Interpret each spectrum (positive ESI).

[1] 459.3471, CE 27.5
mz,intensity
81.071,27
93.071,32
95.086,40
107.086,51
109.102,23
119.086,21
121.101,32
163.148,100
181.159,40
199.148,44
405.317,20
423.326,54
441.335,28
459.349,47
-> Composition C29H47O4+; not identified further.
Assigned peaks: 81.071 = C6H9+; 93.071 = C7H9+; 95.086 = C7H11+; 107.086 = C8H11+; 109.102 = C8H13+; 119.086 = C9H11+; 121.101 = C9H13+; 163.148 = C12H19+; 181.159 = C12H21O+; 199.148 = C15H19+; 405.317 = C29H41O+; 423.326 = C29H43O2+; 459.349 = C29H47O4+ precursor

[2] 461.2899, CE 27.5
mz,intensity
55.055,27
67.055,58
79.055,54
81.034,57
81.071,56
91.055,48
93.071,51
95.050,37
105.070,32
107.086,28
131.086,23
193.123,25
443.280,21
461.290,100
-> Composition C27H41O6+; not identified further.
Assigned peaks: 55.055 = C4H7+; 67.055 = C5H7+; 79.055 = C6H7+; 81.034 = C5H5O+; 81.071 = C6H9+; 91.055 = C7H7+; 93.071 = C7H9+; 95.050 = C6H7O+; 105.070 = C8H9+; 107.086 = C8H11+; 131.086 = C10H11+; 193.123 = C12H17O2+; 443.280 = C27H39O5+; 461.290 = C27H41O6+ precursor

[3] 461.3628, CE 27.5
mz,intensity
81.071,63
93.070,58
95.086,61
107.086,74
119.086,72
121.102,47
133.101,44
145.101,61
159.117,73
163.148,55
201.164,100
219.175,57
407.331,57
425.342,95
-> Level 3: related to the [M+H-H2O]+ ion of Panaxatriol, CC1(C)CCCC(C)(C2CCC3(C)C2C(O)CC2C4(C)CCC(O)C(C)(C)C4C(O)CC23C)O1, with +O -CH2 (+1.9793 Da). Ion formula C29H49O4+. The link is tentative.
Assigned peaks: 81.071 = C6H9+; 93.070 = C7H9+; 95.086 = C7H11+; 107.086 = C8H11+; 119.086 = C9H11+; 121.102 = C9H13+; 133.101 = C10H13+; 145.101 = C11H13+; 159.117 = C12H15+; 163.148 = C12H19+; 201.164 = C15H21+; 219.175 = C15H23O+; 407.331 = C29H43O+; 425.342 = C29H45O2+

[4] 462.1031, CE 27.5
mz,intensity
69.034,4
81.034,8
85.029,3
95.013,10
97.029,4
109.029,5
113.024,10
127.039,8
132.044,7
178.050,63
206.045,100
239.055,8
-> Precursor ion composition C21H20NO11+; no structure assigned.
Assigned peaks: 69.034 = C4H5O+; 81.034 = C5H5O+; 95.013 = C5H3O2+; 109.029 = C6H5O2+; 113.024 = C5H5O3+; 127.039 = C6H7O3+; 178.050 = C9H8NO3+; 206.045 = C10H8NO4+; 239.055 = C11H11O6+

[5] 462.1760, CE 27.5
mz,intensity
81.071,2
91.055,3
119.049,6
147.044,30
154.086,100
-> Best ion formula, uncertain: C23H28NO9+.
Assigned peaks: 119.049 = C8H7O+; 147.044 = C9H7O2+; 154.086 = C8H12NO2+

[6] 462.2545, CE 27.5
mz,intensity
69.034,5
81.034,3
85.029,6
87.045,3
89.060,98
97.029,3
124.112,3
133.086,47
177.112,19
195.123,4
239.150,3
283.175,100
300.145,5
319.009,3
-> Likely formula C18H36O12 ([M+NH4]+, ion C18H40NO12+). Likely class: Organooxygen compounds.
Structure candidates for C18H36O12 [M+NH4]+, most likely first: OCCOCCOCCOCCOCCOCCOC1OC(CO)C(O)C(O)C1O (in silico) (20%); not listed (80%)
Assigned peaks: 69.034 = C4H5O+; 85.029 = C4H5O2+; 89.060 = C4H9O2+; 133.086 = C6H13O3+; 177.112 = C8H17O4+; 283.175 = C12H27O7+

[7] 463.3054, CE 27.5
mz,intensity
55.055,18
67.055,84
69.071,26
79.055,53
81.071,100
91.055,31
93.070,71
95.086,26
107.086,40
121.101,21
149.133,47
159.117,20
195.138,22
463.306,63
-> Composition C27H43O6+; not identified further.
Assigned peaks: 55.055 = C4H7+; 67.055 = C5H7+; 69.071 = C5H9+; 79.055 = C6H7+; 81.071 = C6H9+; 91.055 = C7H7+; 93.070 = C7H9+; 95.086 = C7H11+; 107.086 = C8H11+; 121.101 = C9H13+; 149.133 = C11H17+; 159.117 = C12H15+; 195.138 = C12H19O2+; 463.306 = C27H43O6+ precursor

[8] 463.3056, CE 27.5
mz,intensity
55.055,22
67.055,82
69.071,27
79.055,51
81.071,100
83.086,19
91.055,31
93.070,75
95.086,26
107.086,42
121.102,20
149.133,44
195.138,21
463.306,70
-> Composition C27H43O6+; not identified further.
Assigned peaks: 55.055 = C4H7+; 67.055 = C5H7+; 69.071 = C5H9+; 79.055 = C6H7+; 81.071 = C6H9+; 83.086 = C6H11+; 91.055 = C7H7+; 93.070 = C7H9+; 95.086 = C7H11+; 107.086 = C8H11+; 121.102 = C9H13+; 149.133 = C11H17+; 195.138 = C12H19O2+; 463.306 = C27H43O6+ precursor

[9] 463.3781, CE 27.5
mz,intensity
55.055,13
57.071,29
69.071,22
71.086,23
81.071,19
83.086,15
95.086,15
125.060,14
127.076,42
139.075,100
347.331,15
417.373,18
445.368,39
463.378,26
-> Composition C29H51O4+; not identified further.
Assigned peaks: 55.055 = C4H7+; 57.071 = C4H9+; 69.071 = C5H9+; 71.086 = C5H11+; 81.071 = C6H9+; 83.086 = C6H11+; 95.086 = C7H11+; 125.060 = C7H9O2+; 127.076 = C7H11O2+; 139.075 = C8H11O2+; 347.331 = C24H43O+; 417.373 = C28H49O2+; 445.368 = C29H49O3+; 463.378 = C29H51O4+ precursor

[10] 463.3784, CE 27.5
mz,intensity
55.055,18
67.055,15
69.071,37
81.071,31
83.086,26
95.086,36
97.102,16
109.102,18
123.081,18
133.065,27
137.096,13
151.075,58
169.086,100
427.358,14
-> Composition C29H51O4+; not identified further.
Assigned peaks: 55.055 = C4H7+; 67.055 = C5H7+; 69.071 = C5H9+; 81.071 = C6H9+; 83.086 = C6H11+; 95.086 = C7H11+; 97.102 = C7H13+; 109.102 = C8H13+; 123.081 = C8H11O+; 133.065 = C9H9O+; 137.096 = C9H13O+; 151.075 = C9H11O2+; 169.086 = C9H13O3+; 427.358 = C29H47O2+

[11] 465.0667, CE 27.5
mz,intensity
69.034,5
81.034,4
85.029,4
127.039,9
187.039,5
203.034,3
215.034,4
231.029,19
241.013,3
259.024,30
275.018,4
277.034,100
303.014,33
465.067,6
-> Composition C20H17O13+; not identified further. Likely class: Tannins.
Assigned peaks: 69.034 = C4H5O+; 81.034 = C5H5O+; 85.029 = C4H5O2+; 127.039 = C6H7O3+; 187.039 = C11H7O3+; 231.029 = C12H7O5+; 259.024 = C13H7O6+; 277.034 = C13H9O7+; 465.067 = C20H17O13+ precursor

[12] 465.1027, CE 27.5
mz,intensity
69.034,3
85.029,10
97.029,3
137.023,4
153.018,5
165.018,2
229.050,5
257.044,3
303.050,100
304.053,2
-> Neutral formula C21H20O12 ([M+H]+); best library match Hyperoside, SMILES O=c1c(OC2OC(CO)C(O)C(O)C2O)c(-c2ccc(O)c(O)c2)oc2cc(O)cc(O)c12. The spectrum does not separate it from Isoquercitroside (O=c1c(OC2OC(C(O)CO)C(O)C2O)c(-c2ccc(O)c(O)c2)oc2cc(O)cc(O)c12). (Flavonoids).
Assigned peaks: 69.034 = C4H5O+; 85.029 = C4H5O2+; 97.029 = C5H5O2+; 137.023 = C7H5O3+; 153.018 = C7H5O4+; 165.018 = C8H5O4+; 229.050 = C13H9O4+; 257.044 = C14H9O5+; 303.050 = C15H11O7+

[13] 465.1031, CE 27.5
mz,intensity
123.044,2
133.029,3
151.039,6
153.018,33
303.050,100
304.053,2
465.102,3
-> Composition C21H21O12+; not identified further. Likely class: Flavonoids.
Assigned peaks: 151.039 = C8H7O3+; 153.018 = C7H5O4+; 303.050 = C15H11O7+; 465.102 = C21H21O12+ precursor

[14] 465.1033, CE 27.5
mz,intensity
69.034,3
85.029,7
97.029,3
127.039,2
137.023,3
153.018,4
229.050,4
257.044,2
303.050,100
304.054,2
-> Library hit: Hyperoside; C21H20O12; [M+H]+; O=c1c(OC2OC(CO)C(O)C(O)C2O)c(-c2ccc(O)c(O)c2)oc2cc(O)cc(O)c12. Alternative with the same formula: Isoquercitroside (O=c1c(OC2OC(C(O)CO)C(O)C2O)c(-c2ccc(O)c(O)c2)oc2cc(O)cc(O)c12). Belongs to Flavonoids.
Assigned peaks: 69.034 = C4H5O+; 85.029 = C4H5O2+; 97.029 = C5H5O2+; 127.039 = C6H7O3+; 137.023 = C7H5O3+; 153.018 = C7H5O4+; 229.050 = C13H9O4+; 257.044 = C14H9O5+; 303.050 = C15H11O7+

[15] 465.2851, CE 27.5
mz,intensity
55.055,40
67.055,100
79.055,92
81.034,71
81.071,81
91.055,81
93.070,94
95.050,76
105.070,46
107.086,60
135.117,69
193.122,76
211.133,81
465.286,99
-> Composition C26H41O7+; not identified further.
Assigned peaks: 55.055 = C4H7+; 67.055 = C5H7+; 79.055 = C6H7+; 81.034 = C5H5O+; 81.071 = C6H9+; 91.055 = C7H7+; 93.070 = C7H9+; 95.050 = C6H7O+; 105.070 = C8H9+; 107.086 = C8H11+; 135.117 = C10H15+; 193.122 = C12H17O2+; 211.133 = C12H19O3+; 465.286 = C26H41O7+ precursor

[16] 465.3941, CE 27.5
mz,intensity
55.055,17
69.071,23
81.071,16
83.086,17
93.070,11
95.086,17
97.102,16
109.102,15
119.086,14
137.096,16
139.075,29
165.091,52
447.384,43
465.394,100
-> Composition C29H53O4+; not identified further.
Assigned peaks: 55.055 = C4H7+; 69.071 = C5H9+; 81.071 = C6H9+; 83.086 = C6H11+; 93.070 = C7H9+; 95.086 = C7H11+; 97.102 = C7H13+; 109.102 = C8H13+; 119.086 = C9H11+; 137.096 = C9H13O+; 139.075 = C8H11O2+; 165.091 = C10H13O2+; 447.384 = C29H51O3+; 465.394 = C29H53O4+ precursor

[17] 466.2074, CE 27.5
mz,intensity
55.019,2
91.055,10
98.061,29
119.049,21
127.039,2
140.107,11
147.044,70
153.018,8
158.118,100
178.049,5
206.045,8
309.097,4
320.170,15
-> Likely formula C23H31NO9 ([M+H]+, ion C23H32NO9+).
Assigned peaks: 91.055 = C7H7+; 98.061 = C5H8NO+; 119.049 = C8H7O+; 140.107 = C8H14NO+; 147.044 = C9H7O2+; 153.018 = C7H5O4+; 158.118 = C8H16NO2+; 206.045 = C10H8NO4+; 320.170 = C14H26NO7+

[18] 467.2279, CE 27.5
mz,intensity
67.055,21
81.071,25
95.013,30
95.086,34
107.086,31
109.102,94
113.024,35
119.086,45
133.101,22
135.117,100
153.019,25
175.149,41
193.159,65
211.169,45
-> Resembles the [M+H]+ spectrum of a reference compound (CC1=CC(=O)CC(C)(C)C1CCC(C)OC1OC(COC(=O)c2cc(O)c(O)c(O)c2)C(O)C(O)C1O, m/z 525.2330); the precursor differs by -C2H2O2. So [M+H]+ of C24H34O9. The scaffold is a hypothesis.
Assigned peaks: 67.055 = C5H7+; 81.071 = C6H9+; 95.013 = C5H3O2+; 95.086 = C7H11+; 107.086 = C8H11+; 109.102 = C8H13+; 113.024 = C5H5O3+; 119.086 = C9H11+; 133.101 = C10H13+; 135.117 = C10H15+; 153.019 = C7H5O4+; 175.149 = C13H19+; 193.159 = C13H21O+

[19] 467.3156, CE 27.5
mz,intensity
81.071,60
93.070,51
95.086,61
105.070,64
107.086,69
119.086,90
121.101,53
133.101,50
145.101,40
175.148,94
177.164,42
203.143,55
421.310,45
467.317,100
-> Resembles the [M+H-H2O]+ spectrum of enoxolone (CC1(C(=O)O)CCC2(C)CCC3(C)C(=CC(=O)C4C5(C)CCC(O)C(C)(C)C5CCC43C)C2C1, m/z 453.3363); the precursor differs by +O -H2. Ion formula C30H43O4+. Probably CH2 oxidized to a carbonyl; the site is not known. The link is tentative.
Assigned peaks: 81.071 = C6H9+; 93.070 = C7H9+; 95.086 = C7H11+; 105.070 = C8H9+; 107.086 = C8H11+; 119.086 = C9H11+; 121.101 = C9H13+; 133.101 = C10H13+; 145.101 = C11H13+; 175.148 = C13H19+; 203.143 = C14H19O+; 421.310 = C29H41O2+; 467.317 = C30H43O4+ precursor

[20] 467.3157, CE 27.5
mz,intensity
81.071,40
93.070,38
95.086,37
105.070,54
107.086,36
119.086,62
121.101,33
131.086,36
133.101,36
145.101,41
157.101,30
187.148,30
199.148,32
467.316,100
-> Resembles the [M+H-H2O]+ spectrum of enoxolone (CC1(C(=O)O)CCC2(C)CCC3(C)C(=CC(=O)C4C5(C)CCC(O)C(C)(C)C5CCC43C)C2C1, m/z 453.3363); the precursor differs by +O -H2. That gives C30H43O4+. Reads as CH2 oxidized to a carbonyl. The scaffold is a hypothesis.
Assigned peaks: 81.071 = C6H9+; 93.070 = C7H9+; 95.086 = C7H11+; 105.070 = C8H9+; 107.086 = C8H11+; 119.086 = C9H11+; 121.101 = C9H13+; 131.086 = C10H11+; 133.101 = C10H13+; 145.101 = C11H13+; 157.101 = C12H13+; 187.148 = C14H19+; 199.148 = C15H19+; 467.316 = C30H43O4+ precursor

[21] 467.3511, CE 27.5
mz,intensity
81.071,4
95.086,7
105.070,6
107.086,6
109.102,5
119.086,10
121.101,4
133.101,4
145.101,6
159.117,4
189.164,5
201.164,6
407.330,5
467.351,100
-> Level 3: related to the [M+H-H2O]+ ion of methyl betulonate, C=C(C)C1CCC2(C(=O)OC)CCC3(C)C(CCC4C5(C)CCC(=O)C(C)(C)C5CCC43C)C12, with +O (+15.9949 Da). That gives C31H47O3+. Most simply an extra oxygen (hydroxylated or oxidized form), position undetermined. The link is tentative.
Assigned peaks: 81.071 = C6H9+; 95.086 = C7H11+; 105.070 = C8H9+; 107.086 = C8H11+; 109.102 = C8H13+; 119.086 = C9H11+; 121.101 = C9H13+; 133.101 = C10H13+; 145.101 = C11H13+; 159.117 = C12H15+; 189.164 = C14H21+; 201.164 = C15H21+; 467.351 = C31H47O3+ precursor

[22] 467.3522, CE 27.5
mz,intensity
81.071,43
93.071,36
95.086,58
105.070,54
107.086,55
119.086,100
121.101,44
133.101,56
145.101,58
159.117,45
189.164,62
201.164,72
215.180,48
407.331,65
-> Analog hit: methyl betulonate | C=C(C)C1CCC2(C(=O)OC)CCC3(C)C(CCC4C5(C)CCC(=O)C(C)(C)C5CCC43C)C12 | [M+H-H2O]+ | delta +15.9949 | +O. Ion formula C31H47O3+. Suggests an extra oxygen (hydroxylated or oxidized form). The formula is firmer than the structure.
Assigned peaks: 81.071 = C6H9+; 93.071 = C7H9+; 95.086 = C7H11+; 105.070 = C8H9+; 107.086 = C8H11+; 119.086 = C9H11+; 121.101 = C9H13+; 133.101 = C10H13+; 145.101 = C11H13+; 159.117 = C12H15+; 189.164 = C14H21+; 201.164 = C15H21+; 215.180 = C16H23+; 407.331 = C29H43O+

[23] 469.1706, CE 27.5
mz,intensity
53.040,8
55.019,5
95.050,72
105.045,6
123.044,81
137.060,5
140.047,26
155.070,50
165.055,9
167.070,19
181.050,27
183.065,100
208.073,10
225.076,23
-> Composition C22H29O11+; not identified further.
Assigned peaks: 53.040 = C4H5+; 55.019 = C3H3O+; 95.050 = C6H7O+; 123.044 = C7H7O2+; 137.060 = C8H9O2+; 140.047 = C7H8O3+•; 155.070 = C8H11O3+; 165.055 = C9H9O3+; 167.070 = C9H11O3+; 181.050 = C9H9O4+; 183.065 = C9H11O4+; 208.073 = C11H12O4+•; 225.076 = C11H13O5+

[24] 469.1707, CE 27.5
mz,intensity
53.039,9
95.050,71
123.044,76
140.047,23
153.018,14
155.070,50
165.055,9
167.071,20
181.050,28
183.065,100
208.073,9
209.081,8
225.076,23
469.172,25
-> Composition C22H29O11+; not identified further.
Assigned peaks: 53.039 = C4H5+; 95.050 = C6H7O+; 123.044 = C7H7O2+; 140.047 = C7H8O3+•; 153.018 = C7H5O4+; 155.070 = C8H11O3+; 165.055 = C9H9O3+; 167.071 = C9H11O3+; 181.050 = C9H9O4+; 183.065 = C9H11O4+; 209.081 = C11H13O4+; 225.076 = C11H13O5+; 469.172 = C22H29O11+ precursor

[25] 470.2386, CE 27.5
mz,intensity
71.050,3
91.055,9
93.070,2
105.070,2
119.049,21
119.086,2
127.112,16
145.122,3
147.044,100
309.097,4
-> Likely formula C23H32O9 ([M+NH4]+, ion C23H36NO9+). Likely class: Fatty Acyls.
Assigned peaks: 91.055 = C7H7+; 119.049 = C8H7O+; 127.112 = C8H15O+; 147.044 = C9H7O2+; 309.097 = C15H17O7+

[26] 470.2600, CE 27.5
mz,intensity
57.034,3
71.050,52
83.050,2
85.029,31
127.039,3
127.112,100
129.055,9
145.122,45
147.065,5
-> Likely formula C20H36O11 ([M+NH4]+, ion C20H40NO11+). Likely class: Fatty Acyls.
Assigned peaks: 71.050 = C4H7O+; 85.029 = C4H5O2+; 127.112 = C8H15O+; 129.055 = C6H9O3+; 145.122 = C8H17O2+; 147.065 = C6H11O4+

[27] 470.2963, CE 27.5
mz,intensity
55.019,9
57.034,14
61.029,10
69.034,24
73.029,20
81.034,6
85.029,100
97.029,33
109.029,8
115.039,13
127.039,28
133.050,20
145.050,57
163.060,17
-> Likely formula C21H40O10 ([M+NH4]+, ion C21H44NO10+). Likely class: Fatty Acyls.
Structure candidates for C21H40O10 [M+NH4]+, most likely first: CCCCCCCCCCOC1OC(COC2OCC(O)C(O)C2O)C(O)C(O)C1O (in silico) (15%); not listed (85%)
Assigned peaks: 55.019 = C3H3O+; 57.034 = C3H5O+; 61.029 = C2H5O2+; 69.034 = C4H5O+; 73.029 = C3H5O2+; 81.034 = C5H5O+; 85.029 = C4H5O2+; 97.029 = C5H5O2+; 109.029 = C6H5O2+; 115.039 = C5H7O3+; 127.039 = C6H7O3+; 133.050 = C5H9O4+; 145.050 = C6H9O4+; 163.060 = C6H11O5+

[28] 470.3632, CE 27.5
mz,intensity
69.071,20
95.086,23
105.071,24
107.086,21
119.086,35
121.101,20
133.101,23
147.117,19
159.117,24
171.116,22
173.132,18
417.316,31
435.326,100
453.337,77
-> Composition C30H48NO3+; not identified further.
Assigned peaks: 69.071 = C5H9+; 95.086 = C7H11+; 105.071 = C8H9+; 107.086 = C8H11+; 119.086 = C9H11+; 121.101 = C9H13+; 133.101 = C10H13+; 147.117 = C11H15+; 159.117 = C12H15+; 171.116 = C13H15+; 173.132 = C13H17+; 417.316 = C30H41O+; 435.326 = C30H43O2+; 453.337 = C30H45O3+

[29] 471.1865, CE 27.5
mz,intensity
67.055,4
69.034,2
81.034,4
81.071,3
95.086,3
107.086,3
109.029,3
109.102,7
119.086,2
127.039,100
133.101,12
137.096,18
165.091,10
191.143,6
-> Composition C22H31O11+; not identified further.
Assigned peaks: 81.034 = C5H5O+; 109.102 = C8H13+; 127.039 = C6H7O3+; 133.101 = C10H13+; 137.096 = C9H13O+; 165.091 = C10H13O2+; 191.143 = C13H19O+

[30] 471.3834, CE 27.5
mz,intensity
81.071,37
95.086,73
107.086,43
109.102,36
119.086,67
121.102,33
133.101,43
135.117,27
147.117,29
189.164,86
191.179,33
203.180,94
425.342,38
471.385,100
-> Likely formula C31H50O3 ([M+H]+, ion C31H51O3+). Likely class: Prenol lipids.
Structure candidates for C31H50O3 [M+H]+, most likely first: COC(=O)C12CCC(C)(C)CC1C1=CCC3C4(C)CCC(O)C(C)(C)C4CCC3(C)C1(C)CC2 (9%); CC(=O)C12CCC(CO)C(C)C1C1=CCC3C4(C)CCC(O)C(C)(C)C4CCC3(C)C1(C)CC2 (3%); Methyl ursolate, COC(=O)C12CCC(C)C(C)C1C1=CCC3C4(C)CCC(O)C(C)(C)C4CCC3(C)C1(C)CC2 (3%); not listed (85%)
Assigned peaks: 81.071 = C6H9+; 95.086 = C7H11+; 107.086 = C8H11+; 109.102 = C8H13+; 119.086 = C9H11+; 121.102 = C9H13+; 133.101 = C10H13+; 135.117 = C10H15+; 147.117 = C11H15+; 189.164 = C14H21+; 191.179 = C14H23+; 203.180 = C15H23+; 425.342 = C29H45O2+; 471.385 = C31H51O3+ precursor

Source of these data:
Source given for the study: Punica granatum
Mass spectrometer: Q Exactive
Study: Reference metabolome of Punica granatum, several tissues, redundant spectra removed
